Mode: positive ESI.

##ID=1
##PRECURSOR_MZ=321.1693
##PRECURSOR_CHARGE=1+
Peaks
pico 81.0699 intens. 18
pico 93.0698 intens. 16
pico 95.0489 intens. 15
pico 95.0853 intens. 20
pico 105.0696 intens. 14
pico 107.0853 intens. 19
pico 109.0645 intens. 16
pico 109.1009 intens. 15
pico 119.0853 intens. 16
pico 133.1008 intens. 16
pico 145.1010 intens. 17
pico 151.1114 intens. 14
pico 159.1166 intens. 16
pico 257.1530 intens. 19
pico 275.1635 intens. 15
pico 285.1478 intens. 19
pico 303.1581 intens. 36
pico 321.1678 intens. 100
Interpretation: Composition C18H25O5+; not identified further. RT = 6.1 min.
Peak assignments: 81.0699 C6H9+; 93.0698 C7H9+; 95.0489 C6H7O+; 95.0853 C7H11+; 105.0696 C8H9+; 107.0853 C8H11+; 109.0645 C7H9O+; 109.1009 C8H13+; 119.0853 C9H11+; 151.1114 C10H15O+; 257.1530 C17H21O2+ (loss of CH2O2 + H2O); 275.1635 C17H23O3+ (loss of CH2O2); 285.1478 C18H21O3+ (loss of 2 H2O); 303.1581 C18H23O4+ (loss of H2O); 321.1678 C18H25O5+ (precursor)

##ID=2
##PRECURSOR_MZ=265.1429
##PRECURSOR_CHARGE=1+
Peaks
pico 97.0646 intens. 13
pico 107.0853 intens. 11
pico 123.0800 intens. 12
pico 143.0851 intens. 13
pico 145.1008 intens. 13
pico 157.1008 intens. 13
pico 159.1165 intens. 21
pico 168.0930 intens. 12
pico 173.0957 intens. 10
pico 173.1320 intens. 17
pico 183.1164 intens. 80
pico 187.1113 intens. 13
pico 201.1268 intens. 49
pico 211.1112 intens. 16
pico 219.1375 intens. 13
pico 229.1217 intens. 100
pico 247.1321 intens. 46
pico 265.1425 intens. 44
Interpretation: Composition C15H21O4+; not identified further. Likely class: Prenol lipids. RT = 6.0 min.
Peak assignments: 97.0646 C6H9O+; 107.0853 C8H11+; 123.0800 C8H11O+; 143.0851 C11H11+; 157.1008 C12H13+; 168.0930 C13H12+•; 173.0957 C12H13O+ (loss of C3H8O3); 173.1320 C13H17+ (loss of C2H4O4); 183.1164 C14H15+ (loss of CH6O4); 187.1113 C13H15O+ (loss of C2H6O3); 201.1268 C14H17O+ (loss of CH2O2 + H2O); 211.1112 C15H15O+ (loss of 3 H2O); 219.1375 C14H19O2+ (loss of CH2O2); 229.1217 C15H17O2+ (loss of 2 H2O); 247.1321 C15H19O3+ (loss of H2O); 265.1425 C15H21O4+ (precursor)

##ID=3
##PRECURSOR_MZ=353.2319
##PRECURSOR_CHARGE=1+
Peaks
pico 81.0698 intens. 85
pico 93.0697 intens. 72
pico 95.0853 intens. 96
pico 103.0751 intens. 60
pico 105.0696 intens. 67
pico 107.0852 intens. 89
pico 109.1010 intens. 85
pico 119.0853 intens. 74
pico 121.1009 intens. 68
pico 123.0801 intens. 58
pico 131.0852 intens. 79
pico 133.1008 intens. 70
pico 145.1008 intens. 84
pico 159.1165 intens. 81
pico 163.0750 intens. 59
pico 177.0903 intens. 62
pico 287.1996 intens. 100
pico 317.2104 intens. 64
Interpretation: Composition C20H33O5+; not identified further. RT = 6.0 min.
Peak assignments: 81.0698 C6H9+; 93.0697 C7H9+; 95.0853 C7H11+; 103.0751 C5H11O2+; 105.0696 C8H9+; 107.0852 C8H11+; 109.1010 C8H13+; 119.0853 C9H11+; 123.0801 C8H11O+; 131.0852 C10H11+; 163.0750 C10H11O2+; 177.0903 C11H13O2+; 287.1996 C19H27O2+ (loss of CH6O3); 317.2104 C20H29O3+ (loss of 2 H2O)

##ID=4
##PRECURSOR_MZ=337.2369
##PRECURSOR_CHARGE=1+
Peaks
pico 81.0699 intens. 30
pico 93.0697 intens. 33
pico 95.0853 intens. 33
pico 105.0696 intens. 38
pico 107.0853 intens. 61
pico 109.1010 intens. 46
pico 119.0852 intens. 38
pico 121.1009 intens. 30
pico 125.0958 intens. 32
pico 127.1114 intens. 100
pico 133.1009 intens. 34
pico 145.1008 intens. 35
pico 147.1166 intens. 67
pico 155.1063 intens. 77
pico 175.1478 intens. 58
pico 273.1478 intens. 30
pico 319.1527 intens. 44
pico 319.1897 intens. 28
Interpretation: Composition C20H33O4+; not identified further. RT = 6.1 min.
Peak assignments: 81.0699 C6H9+; 93.0697 C7H9+; 95.0853 C7H11+; 105.0696 C8H9+; 107.0853 C8H11+; 109.1010 C8H13+; 119.0852 C9H11+; 125.0958 C8H13O+; 127.1114 C8H15O+; 147.1166 C11H15+; 155.1063 C9H15O2+; 175.1478 C13H19+

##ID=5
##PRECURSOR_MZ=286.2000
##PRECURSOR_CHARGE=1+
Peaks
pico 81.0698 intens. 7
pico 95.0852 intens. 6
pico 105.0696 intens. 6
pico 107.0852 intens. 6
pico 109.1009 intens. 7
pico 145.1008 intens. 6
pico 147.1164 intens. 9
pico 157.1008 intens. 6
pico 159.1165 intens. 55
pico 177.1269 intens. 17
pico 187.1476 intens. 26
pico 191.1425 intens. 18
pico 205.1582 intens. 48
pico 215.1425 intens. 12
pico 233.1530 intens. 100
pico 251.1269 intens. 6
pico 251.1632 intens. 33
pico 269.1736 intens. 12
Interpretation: C15H28NO4+; most likely C15H24O4 as [M+NH4]+. No structure assigned. RT = 6.0 min.
Peak assignments: 81.0698 C6H9+; 95.0852 C7H11+; 105.0696 C8H9+; 107.0852 C8H11+; 109.1009 C8H13+; 147.1164 C11H15+; 157.1008 C12H13+; 177.1269 C12H17O+; 187.1476 C14H19+ (loss of CH9NO4); 191.1425 C13H19O+ (loss of C2H9NO3); 205.1582 C14H21O+ (loss of CH7NO3); 215.1425 C15H19O+ (loss of H9NO3); 233.1530 C15H21O2+ (loss of 2 H2O + NH3); 251.1632 C15H23O3+ (loss of H2O + NH3); 269.1736 C15H25O4+ (loss of NH3)

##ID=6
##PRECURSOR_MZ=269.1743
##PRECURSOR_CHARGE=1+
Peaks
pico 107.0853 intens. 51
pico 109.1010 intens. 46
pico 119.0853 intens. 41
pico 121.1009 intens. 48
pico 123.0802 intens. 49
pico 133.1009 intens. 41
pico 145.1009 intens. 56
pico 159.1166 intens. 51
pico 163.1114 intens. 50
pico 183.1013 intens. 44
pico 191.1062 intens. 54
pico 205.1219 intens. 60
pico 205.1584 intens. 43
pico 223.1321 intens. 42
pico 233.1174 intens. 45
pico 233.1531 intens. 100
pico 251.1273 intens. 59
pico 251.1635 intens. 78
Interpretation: Composition C15H25O4+; not identified further. RT = 6.1 min.
Peak assignments: 107.0853 C8H11+; 109.1010 C8H13+; 119.0853 C9H11+; 123.0802 C8H11O+; 163.1114 C11H15O+; 183.1013 C10H15O3+ (loss of C5H10O); 191.1062 C12H15O2+ (loss of C3H10O2); 205.1219 C13H17O2+ (loss of C2H8O2); 205.1584 C14H21O+ (loss of CH2O2 + H2O); 223.1321 C13H19O3+ (loss of C2H6O); 233.1531 C15H21O2+ (loss of 2 H2O); 251.1635 C15H23O3+ (loss of H2O)

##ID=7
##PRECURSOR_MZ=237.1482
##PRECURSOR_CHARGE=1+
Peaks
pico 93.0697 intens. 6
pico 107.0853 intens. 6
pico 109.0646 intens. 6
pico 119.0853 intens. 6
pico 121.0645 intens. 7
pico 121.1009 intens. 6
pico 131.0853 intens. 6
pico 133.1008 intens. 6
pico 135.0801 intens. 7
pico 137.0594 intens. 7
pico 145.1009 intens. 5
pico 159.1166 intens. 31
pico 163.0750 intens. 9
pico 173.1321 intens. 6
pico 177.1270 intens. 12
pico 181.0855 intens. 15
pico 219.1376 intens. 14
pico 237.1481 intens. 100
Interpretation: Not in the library, but it fragments like parthenolide (C=C1C(=O)OC2C1CCC(C)=CCCC1(C)OC21) offset by -12.0000 = -C. Likely C14H20O3, observed as [M+H]+. Treat the relationship as a lead only. RT = 6.1 min.
Peak assignments: 93.0697 C7H9+; 107.0853 C8H11+; 109.0646 C7H9O+; 119.0853 C9H11+; 121.0645 C8H9O+; 131.0853 C10H11+; 135.0801 C9H11O+; 137.0594 C8H9O2+; 163.0750 C10H11O2+ (loss of C4H10O); 173.1321 C13H17+ (loss of CH2O2 + H2O); 177.1270 C12H17O+ (loss of C2H4O2); 219.1376 C14H19O2+ (loss of H2O); 237.1481 C14H21O3+ (precursor)

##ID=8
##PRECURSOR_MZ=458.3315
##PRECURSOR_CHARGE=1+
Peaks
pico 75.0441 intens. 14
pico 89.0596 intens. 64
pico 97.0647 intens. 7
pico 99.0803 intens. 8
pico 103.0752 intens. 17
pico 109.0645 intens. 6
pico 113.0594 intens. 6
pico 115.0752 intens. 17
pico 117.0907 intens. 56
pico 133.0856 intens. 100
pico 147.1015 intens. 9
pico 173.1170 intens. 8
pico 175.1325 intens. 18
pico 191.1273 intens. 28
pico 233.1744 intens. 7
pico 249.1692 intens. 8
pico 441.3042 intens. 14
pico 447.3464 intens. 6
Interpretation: C21H48NO9+; most likely C21H44O9 as [M+NH4]+. No structure assigned. RT = 6.0 min.
Peak assignments: 75.0441 C3H7O2+; 89.0596 C4H9O2+; 97.0647 C6H9O+; 99.0803 C6H11O+; 103.0752 C5H11O2+; 109.0645 C7H9O+; 113.0594 C6H9O2+; 115.0752 C6H11O2+; 117.0907 C6H13O2+; 147.1015 C7H15O3+; 173.1170 C9H17O3+; 175.1325 C9H19O3+; 191.1273 C9H19O4+; 233.1744 C12H25O4+; 249.1692 C12H25O5+; 441.3042 C21H45O9+ (loss of NH3)
Ranked candidates for C21H44O9 [M+NH4]+: 0.04 CC(CO)OCC(C)OCC(C)OCC(C)OCC(C)OCCOCCOCCO (in silico); 0.03 CC(CO)OCC(C)OCC(C)OCC(C)OCC(C)OCC(C)OCC(O)CO; 0.03 OCCCOCCCOCCCOCCCOCCCOCCCOCC(O)CO (in silico); 0.90 other
